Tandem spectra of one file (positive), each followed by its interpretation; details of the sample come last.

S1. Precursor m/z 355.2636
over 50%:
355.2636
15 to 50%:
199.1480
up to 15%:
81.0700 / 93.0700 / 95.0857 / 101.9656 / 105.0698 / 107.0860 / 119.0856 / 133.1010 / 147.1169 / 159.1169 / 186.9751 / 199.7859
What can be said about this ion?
Ion formula C24H35O2+; adduct and structure open. Class: Steroids and steroid derivatives. Estimated probability 1.00. RT 228 s.
Ranked candidates for C24H38O4 [M+H-2H2O]+: Apocholic acid, CC(CCC(=O)O)C1CCC2=C3CCC4CC(O)CCC4(C)C3CC(O)C21C 7% | 3a,7k-chenodeoxy-cholic-acid, CC(CCC(=O)O)C1CCC2C3C(=O)CC4CC(O)CCC4(C)C3CCC12C 4% | other 89%
Annotated peaks: 81.0700: C6H9+ | 93.0700: C7H9+ | 95.0857: C7H11+ | 105.0698: C8H9+ | 107.0860: C8H11+ | 119.0856: C9H11+ | 133.1010: C10H13+ | 147.1169: C11H15+ | 159.1169: C12H15+ (C12H20O2 lost) | 199.1480: C15H19+ (C9H16O2 lost) | 355.2636: C24H35O2+ (precursor)

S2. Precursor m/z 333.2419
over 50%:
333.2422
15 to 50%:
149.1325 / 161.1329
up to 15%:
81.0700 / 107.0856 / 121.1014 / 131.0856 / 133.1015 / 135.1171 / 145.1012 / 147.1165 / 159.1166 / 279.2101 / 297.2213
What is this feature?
Ion C21H33O3+, likely [M+H]+ of C21H32O3; structure open. Class: Steroids and steroid derivatives. Estimated probability 0.92. RT 251 s.
Ranked candidates for C21H32O3 [M+H]+: CC12CCC3C(CCC4CC(O)CCC43C)C1CC=C2C(=O)CO (in silico) 10% | Alfaxalone, CC(=O)C1CCC2C3CCC4CC(O)CCC4(C)C3C(=O)CC12C 7% | CC(=O)C1=CC(O)C2C3CCC4CC(O)CCC4(C)C3CCC12C 6% | CC(=O)C1CC2C3CCC4CC(O)CCC4(C)C3CCC2(C)C1=O 4% | CC(=O)C12OC1CC1C3CCC4CC(O)CCC4(C)C3CCC12C 3% | other 70%
Annotated peaks: 81.0700: C6H9+ | 107.0856: C8H11+ | 121.1014: C9H13+ | 131.0856: C10H11+ | 133.1015: C10H13+ | 135.1171: C10H15+ (C11H18O3 lost) | 145.1012: C11H13+ (C10H20O3 lost) | 147.1165: C11H15+ (C10H18O3 lost) | 149.1325: C11H17+ (C10H16O3 lost) | 159.1166: C12H15+ (C9H18O3 lost) | 161.1329: C12H17+ (C9H16O3 lost) | 279.2101: C21H27+ (3 H2O lost) | 297.2213: C21H29O+ (2 H2O lost) | 333.2422: C21H33O3+ (precursor)

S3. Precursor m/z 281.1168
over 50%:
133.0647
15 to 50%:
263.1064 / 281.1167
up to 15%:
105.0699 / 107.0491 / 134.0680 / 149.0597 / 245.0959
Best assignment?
Ion formula C18H17O3+; adduct and structure open. Class: Furanoid lignans. Estimated probability 0.98. RT 253 s.
Ranked candidates for C18H18O4 [M+H-H2O]+: Enterolactone, O=C1OCC(Cc2cccc(O)c2)C1Cc1cccc(O)c1 30% | other 70%
Annotated peaks: 107.0491: C7H7O+ (C11H10O2 lost) | 133.0647: C9H9O+ (C9H8O2 lost) | 149.0597: C9H9O2+ (C9H8O lost) | 245.0959: C18H13O+ (2 H2O lost) | 263.1064: C18H15O2+ (H2O lost) | 281.1167: C18H17O3+ (precursor)

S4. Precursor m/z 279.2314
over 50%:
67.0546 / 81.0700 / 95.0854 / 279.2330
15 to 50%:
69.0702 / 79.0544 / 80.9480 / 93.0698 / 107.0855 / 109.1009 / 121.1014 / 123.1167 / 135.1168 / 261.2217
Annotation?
Ion formula C18H31O2+; adduct and structure open. Class: Fatty Acyls. Estimated probability 1.00. RT 261 s.
Annotated peaks: 67.0546: C5H7+ | 69.0702: C5H9+ | 79.0544: C6H7+ | 81.0700: C6H9+ (C12H22O2 lost) | 93.0698: C7H9+ (C11H22O2 lost) | 95.0854: C7H11+ (C11H20O2 lost) | 107.0855: C8H11+ (C10H20O2 lost) | 109.1009: C8H13+ (C10H18O2 lost) | 121.1014: C9H13+ (C9H18O2 lost) | 123.1167: C9H15+ (C9H16O2 lost) | 135.1168: C10H15+ (C8H16O2 lost) | 261.2217: C18H29O+ (H2O lost) | 279.2330: C18H31O2+ (precursor)

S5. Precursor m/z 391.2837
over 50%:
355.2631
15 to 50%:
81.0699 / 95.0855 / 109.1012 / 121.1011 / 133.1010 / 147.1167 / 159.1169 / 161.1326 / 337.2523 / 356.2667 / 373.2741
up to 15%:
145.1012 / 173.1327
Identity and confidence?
Ion C24H39O4+, likely [M+H]+ of C24H38O4; structure open. Class: Steroids and steroid derivatives. Estimated probability 0.81. RT 269 s.
Ranked candidates for C24H38O4 [M+H]+: 3beta,6beta-Dihydroxychol-4-en-24-oic Acid, CC(CCC(=O)O)C1CCC2C3CC(O)C4=CC(O)CCC4(C)C3CCC12C 6% | 3beta,7beta-Dihydroxychol-5-en-24-oic Acid, CC(CCC(=O)O)C1CCC2C3C(O)C=C4CC(O)CCC4(C)C3CCC12C 6% | other 88%
Annotated peaks: 81.0699: C6H9+ | 95.0855: C7H11+ | 109.1012: C8H13+ | 121.1011: C9H13+ | 133.1010: C10H13+ | 145.1012: C11H13+ | 147.1167: C11H15+ | 159.1169: C12H15+ | 161.1326: C12H17+ | 173.1327: C13H17+ | 337.2523: C24H33O+ (3 H2O lost) | 355.2631: C24H35O2+ (2 H2O lost) | 373.2741: C24H37O3+ (H2O lost)

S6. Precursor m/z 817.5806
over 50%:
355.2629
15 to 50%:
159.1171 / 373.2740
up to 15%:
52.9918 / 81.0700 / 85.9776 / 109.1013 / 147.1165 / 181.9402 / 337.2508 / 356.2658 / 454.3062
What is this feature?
Ion formula C48H81O10+; adduct and structure open. Class: Steroids and steroid derivatives. Estimated probability 1.00. RT 272 s.
Ranked candidates for C24H40O5 [2M+H]+: Muricholic acid, CC(CCC(=O)O)C1CCC2C3C(O)C(O)C4CC(O)CCC4(C)C3CCC12C 30% | 3a,4b,7a-trihydroxy-5b-cholanoic acid, CC(CCC(=O)O)C1CCC2C3C(O)CC4C(O)C(O)CCC4(C)C3CCC12C 3% | other 67%
Annotated peaks: 81.0700: C6H9+ | 109.1013: C8H13+ | 147.1165: C11H15+ | 159.1171: C12H15+ | 355.2629: C24H35O2+ | 373.2740: C24H37O3+

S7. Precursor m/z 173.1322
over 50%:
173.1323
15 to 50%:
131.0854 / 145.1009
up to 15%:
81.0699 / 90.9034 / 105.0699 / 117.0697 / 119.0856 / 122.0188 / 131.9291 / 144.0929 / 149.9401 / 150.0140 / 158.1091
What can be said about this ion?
Ion formula C13H17+; adduct and structure open. Estimated probability 0.99. RT 284 s.
Ranked candidates for C13H18O [M+H-H2O]+: 4,6,7-trimethyl-1,2,3,4-tetrahydronaphthalen-1-ol, Cc1cc2c(cc1C)C(O)CCC2C 10% | 2,2,4,7-tetramethyl-1,3-dihydroinden-1-ol, Cc1ccc(C)c2c1CC(C)(C)C2O 4% | other 86%
Annotated peaks: 81.0699: C6H9+ (C7H8 lost) | 105.0699: C8H9+ (C5H8 lost) | 117.0697: C9H9+ (C4H8 lost) | 119.0856: C9H11+ (C4H6 lost) | 131.0854: C10H11+ (C3H6 lost) | 144.0929: C11H12+• | 145.1009: C11H13+ (C2H4 lost) | 158.1091: C12H14+• | 173.1323: C13H17+ (precursor)

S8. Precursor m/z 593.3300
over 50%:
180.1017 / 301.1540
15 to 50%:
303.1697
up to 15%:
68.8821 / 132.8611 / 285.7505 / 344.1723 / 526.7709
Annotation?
Ion C33H45N4O6+, likely [M+H]+ of C33H44N4O6; structure open. Class: Tetrapyrroles and derivatives. Estimated probability 0.94. RT 284 s.
Ranked candidates for C33H44N4O6 [M+H]+: Urobilinogen, CCC1=C(C)C(Cc2[nH]c(Cc3[nH]c(CC4NC(=O)C(C)=C4CC)c(C)c3CCC(=O)O)c(CCC(=O)O)c2C)NC1=O 30% | other 70%
Annotated peaks: 180.1017: C10H14NO2+ | 301.1540: C17H21N2O3+ | 303.1697: C17H23N2O3+

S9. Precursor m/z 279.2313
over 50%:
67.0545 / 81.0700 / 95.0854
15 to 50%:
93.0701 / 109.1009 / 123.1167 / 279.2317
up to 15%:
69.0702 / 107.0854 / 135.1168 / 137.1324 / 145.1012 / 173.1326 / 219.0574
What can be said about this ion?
Ion formula C18H31O2+; adduct and structure open. Class: Fatty Acyls. Estimated probability 1.00. RT 291 s.
Annotated peaks: 67.0545: C5H7+ | 69.0702: C5H9+ | 81.0700: C6H9+ (C12H22O2 lost) | 93.0701: C7H9+ (C11H22O2 lost) | 95.0854: C7H11+ (C11H20O2 lost) | 107.0854: C8H11+ (C10H20O2 lost) | 109.1009: C8H13+ (C10H18O2 lost) | 123.1167: C9H15+ (C9H16O2 lost) | 135.1168: C10H15+ (C8H16O2 lost) | 137.1324: C10H17+ (C8H14O2 lost) | 145.1012: C11H13+ (C7H18O2 lost) | 279.2317: C18H31O2+ (precursor)

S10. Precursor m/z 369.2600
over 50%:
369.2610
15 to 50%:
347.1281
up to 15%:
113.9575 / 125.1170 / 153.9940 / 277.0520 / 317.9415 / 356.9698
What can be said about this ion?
No confident match or formula. RT 303 s.

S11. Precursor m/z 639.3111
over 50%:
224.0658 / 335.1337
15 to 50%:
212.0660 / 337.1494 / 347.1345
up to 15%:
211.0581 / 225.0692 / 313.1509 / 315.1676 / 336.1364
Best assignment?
Not annotated. RT 306 s.

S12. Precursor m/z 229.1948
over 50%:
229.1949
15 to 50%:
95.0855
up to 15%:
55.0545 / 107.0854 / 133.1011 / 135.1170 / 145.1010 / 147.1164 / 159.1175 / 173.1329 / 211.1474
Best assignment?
Ion formula C17H25+; adduct and structure open. Estimated probability 0.99. RT 321 s.
Annotated peaks: 55.0545: C4H7+ (C13H18 lost) | 95.0855: C7H11+ (C10H14 lost) | 107.0854: C8H11+ (C9H14 lost) | 133.1011: C10H13+ (C7H12 lost) | 135.1170: C10H15+ (C7H10 lost) | 145.1010: C11H13+ (C6H12 lost) | 147.1164: C11H15+ (C6H10 lost) | 159.1175: C12H15+ (C5H10 lost) | 173.1329: C13H17+ (C4H8 lost) | 229.1949: C17H25+ (precursor)

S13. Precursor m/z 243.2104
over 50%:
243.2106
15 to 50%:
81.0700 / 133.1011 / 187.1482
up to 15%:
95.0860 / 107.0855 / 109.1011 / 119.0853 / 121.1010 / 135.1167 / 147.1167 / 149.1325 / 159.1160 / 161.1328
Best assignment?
Ion formula C18H27+; adduct and structure open. Estimated probability 1.00. RT 321 s.
Annotated peaks: 81.0700: C6H9+ (C12H18 lost) | 95.0860: C7H11+ (C11H16 lost) | 107.0855: C8H11+ (C10H16 lost) | 109.1011: C8H13+ (C10H14 lost) | 119.0853: C9H11+ (C9H16 lost) | 121.1010: C9H13+ (C9H14 lost) | 133.1011: C10H13+ (C8H14 lost) | 135.1167: C10H15+ (C8H12 lost) | 147.1167: C11H15+ (C7H12 lost) | 149.1325: C11H17+ (C7H10 lost) | 159.1160: C12H15+ (C6H12 lost) | 161.1328: C12H17+ (C6H10 lost) | 187.1482: C14H19+ (C4H8 lost) | 243.2106: C18H27+ (precursor)

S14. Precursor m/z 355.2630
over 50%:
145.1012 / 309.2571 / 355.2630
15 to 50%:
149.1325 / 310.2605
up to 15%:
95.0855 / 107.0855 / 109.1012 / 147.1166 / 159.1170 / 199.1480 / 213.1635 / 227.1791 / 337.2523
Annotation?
Ion formula C24H35O2+; adduct and structure open. Class: Steroids and steroid derivatives. Estimated probability 1.00. RT 325 s.
Annotated peaks: 95.0855: C7H11+ | 107.0855: C8H11+ | 109.1012: C8H13+ | 145.1012: C11H13+ | 147.1166: C11H15+ | 149.1325: C11H17+ | 159.1170: C12H15+ (C12H20O2 lost) | 199.1480: C15H19+ (C9H16O2 lost) | 213.1635: C16H21+ (C8H14O2 lost) | 227.1791: C17H23+ (C7H12O2 lost) | 309.2571: C23H33+ (CH2O2 lost) | 337.2523: C24H33O+ (H2O lost) | 355.2630: C24H35O2+ (precursor)

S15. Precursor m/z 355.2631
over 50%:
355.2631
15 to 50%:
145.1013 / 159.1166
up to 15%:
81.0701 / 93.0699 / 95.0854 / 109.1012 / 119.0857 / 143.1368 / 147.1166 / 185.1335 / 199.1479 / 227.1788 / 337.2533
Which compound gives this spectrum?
Ion formula C24H35O2+; adduct and structure open. Class: Steroids and steroid derivatives. Estimated probability 1.00. RT 336 s.
Annotated peaks: 81.0701: C6H9+ | 93.0699: C7H9+ | 95.0854: C7H11+ | 109.1012: C8H13+ | 119.0857: C9H11+ | 145.1013: C11H13+ | 147.1166: C11H15+ | 159.1166: C12H15+ (C12H20O2 lost) | 199.1479: C15H19+ (C9H16O2 lost) | 227.1788: C17H23+ (C7H12O2 lost) | 337.2533: C24H33O+ (H2O lost) | 355.2631: C24H35O2+ (precursor)

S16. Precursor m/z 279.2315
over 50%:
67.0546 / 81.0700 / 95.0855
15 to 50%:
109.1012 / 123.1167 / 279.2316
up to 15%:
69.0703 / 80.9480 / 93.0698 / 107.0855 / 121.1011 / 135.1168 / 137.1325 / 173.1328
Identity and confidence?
Ion formula C18H31O2+; adduct and structure open. Class: Fatty Acyls. Estimated probability 1.00. RT 378 s.
Annotated peaks: 67.0546: C5H7+ | 69.0703: C5H9+ | 81.0700: C6H9+ (C12H22O2 lost) | 93.0698: C7H9+ (C11H22O2 lost) | 95.0855: C7H11+ (C11H20O2 lost) | 107.0855: C8H11+ (C10H20O2 lost) | 109.1012: C8H13+ (C10H18O2 lost) | 121.1011: C9H13+ (C9H18O2 lost) | 123.1167: C9H15+ (C9H16O2 lost) | 135.1168: C10H15+ (C8H16O2 lost) | 137.1325: C10H17+ (C8H14O2 lost) | 279.2316: C18H31O2+ (precursor)

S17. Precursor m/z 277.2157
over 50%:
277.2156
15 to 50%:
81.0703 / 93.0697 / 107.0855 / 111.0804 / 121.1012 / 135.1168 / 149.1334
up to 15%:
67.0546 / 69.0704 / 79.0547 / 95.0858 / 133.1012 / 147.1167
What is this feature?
Ion formula C18H29O2+; adduct and structure open. Class: Fatty Acyls. Estimated probability 1.00. RT 385 s.
Annotated peaks: 67.0546: C5H7+ | 69.0704: C5H9+ | 79.0547: C6H7+ (C12H22O2 lost) | 81.0703: C6H9+ (C12H20O2 lost) | 93.0697: C7H9+ (C11H20O2 lost) | 95.0858: C7H11+ (C11H18O2 lost) | 107.0855: C8H11+ (C10H18O2 lost) | 111.0804: C7H11O+ (C11H18O lost) | 121.1012: C9H13+ (C9H16O2 lost) | 133.1012: C10H13+ (C8H16O2 lost) | 135.1168: C10H15+ (C8H14O2 lost) | 147.1167: C11H15+ (C7H14O2 lost) | 149.1334: C11H17+ (C7H12O2 lost) | 277.2156: C18H29O2+ (precursor)

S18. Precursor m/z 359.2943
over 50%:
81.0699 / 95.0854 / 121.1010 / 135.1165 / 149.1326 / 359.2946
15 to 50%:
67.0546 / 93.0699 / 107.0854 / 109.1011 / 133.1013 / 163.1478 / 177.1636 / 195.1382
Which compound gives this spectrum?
[M+H-H2O]+, C24H40O3, CC(CCC(=O)O)C1CCC2C3CCC4CC(O)CCC4(C)C3CCC12C, Lithocholic acid [level 2]. Compound class: Lipids and lipid-like molecules / Steroids and steroid derivatives. RT 395 s.
Annotated peaks: 67.0546: C5H7+ | 81.0699: C6H9+ | 93.0699: C7H9+ | 95.0854: C7H11+ | 107.0854: C8H11+ | 109.1011: C8H13+ | 121.1010: C9H13+ | 133.1013: C10H13+ | 135.1165: C10H15+ | 149.1326: C11H17+ | 163.1478: C12H19+ (C12H20O2 lost) | 177.1636: C13H21+ (C11H18O2 lost) | 195.1382: C12H19O2+ (C12H20 lost) | 359.2946: C24H39O2+ (precursor)

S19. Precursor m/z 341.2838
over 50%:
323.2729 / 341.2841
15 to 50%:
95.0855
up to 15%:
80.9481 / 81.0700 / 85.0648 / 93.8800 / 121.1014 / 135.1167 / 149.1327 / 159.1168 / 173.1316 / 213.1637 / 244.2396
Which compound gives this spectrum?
Ion formula C24H37O+; adduct and structure open. Estimated probability 1.00. RT 395 s.
Annotated peaks: 81.0700: C6H9+ | 85.0648: C5H9O+ | 95.0855: C7H11+ | 121.1014: C9H13+ | 135.1167: C10H15+ | 149.1327: C11H17+ (C13H20O lost) | 159.1168: C12H15+ (C12H22O lost) | 173.1316: C13H17+ (C11H20O lost) | 213.1637: C16H21+ (C8H16O lost) | 323.2729: C24H35+ (H2O lost) | 341.2841: C24H37O+ (precursor)

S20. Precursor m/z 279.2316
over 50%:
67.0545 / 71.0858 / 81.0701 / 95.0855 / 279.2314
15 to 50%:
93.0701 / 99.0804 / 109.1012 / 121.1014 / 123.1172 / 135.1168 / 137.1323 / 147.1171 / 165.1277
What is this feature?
Ion formula C18H31O2+; adduct and structure open. Class: Fatty Acyls. Estimated probability 1.00. RT 406 s.
Annotated peaks: 67.0545: C5H7+ | 71.0858: C5H11+ | 81.0701: C6H9+ (C12H22O2 lost) | 93.0701: C7H9+ (C11H22O2 lost) | 95.0855: C7H11+ (C11H20O2 lost) | 99.0804: C6H11O+ (C12H20O lost) | 109.1012: C8H13+ (C10H18O2 lost) | 121.1014: C9H13+ (C9H18O2 lost) | 123.1172: C9H15+ (C9H16O2 lost) | 135.1168: C10H15+ (C8H16O2 lost) | 137.1323: C10H17+ (C8H14O2 lost) | 147.1171: C11H15+ (C7H16O2 lost) | 165.1277: C11H17O+ (C7H14O lost) | 279.2314: C18H31O2+ (precursor)

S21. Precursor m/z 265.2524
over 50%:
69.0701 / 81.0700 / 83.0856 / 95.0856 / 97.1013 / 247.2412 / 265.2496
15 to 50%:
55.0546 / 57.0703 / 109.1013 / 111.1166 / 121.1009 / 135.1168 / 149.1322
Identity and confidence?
C18H34O2, seen as [M+H-H2O]+: FA 18:1. (fatty acid). RT 410 s.
Annotated peaks: 55.0546: C4H7+ | 57.0703: C4H9+ | 69.0701: C5H9+ (C13H24O lost) | 81.0700: C6H9+ (C12H24O lost) | 83.0856: C6H11+ (C12H22O lost) | 95.0856: C7H11+ (C11H22O lost) | 97.1013: C7H13+ (C11H20O lost) | 109.1013: C8H13+ (C10H20O lost) | 111.1166: C8H15+ (C10H18O lost) | 121.1009: C9H13+ (C9H20O lost) | 135.1168: C10H15+ (C8H18O lost) | 149.1322: C11H17+ (C7H16O lost) | 247.2412: C18H31+ (H2O lost) | 265.2496: C18H33O+ (precursor)

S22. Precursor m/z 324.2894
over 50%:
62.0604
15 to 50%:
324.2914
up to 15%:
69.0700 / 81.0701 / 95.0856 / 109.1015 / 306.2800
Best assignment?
Lipid NAE 18:2 (C20H37NO2, [M+H]+); chains and positions are not fixed. Estimated probability 0.96. RT 418 s.
Annotated peaks: 62.0604: C2H8NO+ | 81.0701: C6H9+ | 95.0856: C7H11+ | 306.2800: C20H36NO+ (H2O lost) | 324.2914: C20H38NO2+ (precursor)

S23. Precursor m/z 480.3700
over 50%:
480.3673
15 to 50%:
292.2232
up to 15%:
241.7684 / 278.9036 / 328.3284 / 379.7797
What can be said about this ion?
No annotation. RT 442 s.

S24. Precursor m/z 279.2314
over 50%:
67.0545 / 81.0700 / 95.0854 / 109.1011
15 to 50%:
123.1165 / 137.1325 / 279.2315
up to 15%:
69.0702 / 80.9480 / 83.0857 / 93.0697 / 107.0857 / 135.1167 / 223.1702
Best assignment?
Ion formula C18H31O2+; adduct and structure open. Class: Fatty Acyls. Estimated probability 1.00. RT 445 s.
Annotated peaks: 67.0545: C5H7+ | 69.0702: C5H9+ | 81.0700: C6H9+ (C12H22O2 lost) | 93.0697: C7H9+ (C11H22O2 lost) | 95.0854: C7H11+ (C11H20O2 lost) | 107.0857: C8H11+ (C10H20O2 lost) | 109.1011: C8H13+ (C10H18O2 lost) | 123.1165: C9H15+ (C9H16O2 lost) | 137.1325: C10H17+ (C8H14O2 lost) | 279.2315: C18H31O2+ (precursor)

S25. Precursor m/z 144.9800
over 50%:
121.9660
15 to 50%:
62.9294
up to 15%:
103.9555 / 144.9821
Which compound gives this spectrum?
Unassigned. RT 521 s.

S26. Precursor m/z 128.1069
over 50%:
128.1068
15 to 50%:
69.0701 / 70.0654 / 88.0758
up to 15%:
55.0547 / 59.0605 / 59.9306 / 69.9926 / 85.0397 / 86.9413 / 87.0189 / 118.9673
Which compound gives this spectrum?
Ion formula C7H14NO+; adduct and structure open. Estimated probability 0.99. RT 556 s.
Ranked candidates for C7H13NO [M+H]+: 1-acetylpiperidine, CC(=O)N1CCCCC1 13% | other 87%
Annotated peaks: 55.0547: C4H7+ (C3H7NO lost) | 69.0701: C5H9+ (C2H5NO lost) | 70.0654: C4H8N+ (C3H6O lost) | 88.0758: C4H10NO+ (C3H4 lost) | 128.1068: C7H14NO+ (precursor)

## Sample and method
Species: Rattus norvegicus
Mass spectrometer: Q Exactive
Sample: extract: 50% MeOH; setting: site NY; material: cecum; method: C18 reverse phase, positive mode, Q Exactive
Project: CMI - SEED - Cecum Metabolomics
Tags: rat, cecum, SEED, CMI
Repository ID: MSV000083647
